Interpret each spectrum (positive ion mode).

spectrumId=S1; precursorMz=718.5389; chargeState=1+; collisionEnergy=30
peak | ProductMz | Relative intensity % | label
1 | 57.071 | 28 | C4H9+
2 | 67.055 | 13 | C5H7+
3 | 69.071 | 17 | C5H9+
4 | 71.086 | 30 | C5H11+
5 | 81.071 | 26 | C6H9+
6 | 83.086 | 24 | C6H11+
7 | 85.102 | 15 | C6H13+
8 | 93.071 | 5 | C7H9+
9 | 95.086 | 34 | C7H11+
10 | 97.102 | 19 | C7H13+
11 | 107.086 | 5 | C8H11+
12 | 109.102 | 22 | C8H13+
13 | 111.117 | 6 | C8H15+
14 | 121.102 | 18 | C9H13+
15 | 123.118 | 6 | C9H15+
16 | 135.118 | 11 | C10H15+
17 | 239.237 | 7 | C16H31O+
18 | 265.254 | 10 | C18H33O+
19 | 313.275 | 5 | C19H37O3+
20 | 548.066 | 4 | 
21 | 577.520 | 100 | C37H69O4+
22 | 578.521 | 50 | 
Lipid: PE 34:1 (C39H76NO8P, [M+H]+). Retention 35.4 min.

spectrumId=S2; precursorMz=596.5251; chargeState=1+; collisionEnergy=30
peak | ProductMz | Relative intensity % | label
1 | 71.086 | 34 | C5H11+
2 | 81.071 | 41 | C6H9+
3 | 95.086 | 29 | C7H11+
4 | 109.102 | 29 | C8H13+
5 | 259.073 | 28 | 
6 | 299.258 | 100 | C18H35O3+
7 | 337.274 | 61 | C21H37O3+
8 | 339.946 | 22 | 
9 | 524.732 | 22 | 
10 | 570.073 | 28 | 
Ion formula probably C36H70NO5+. Retention 35.9 min.

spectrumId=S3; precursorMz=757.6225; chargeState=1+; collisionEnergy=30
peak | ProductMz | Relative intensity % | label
1 | 86.097 | 7 | C5H12N+
2 | 184.074 | 100 | C5H15NO4P+
Level 3: SM 38:2;O2 | C43H85N2O6P | [M+H]+. Retention 35.9 min.

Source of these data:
Study organism: Reticulitermes speratus
Acquired on: Q Exactive
Run details: tissue: Secondary queen midgut content; sex: female; isolate: SQMC_MT552; organism: Reticulitermes speratus
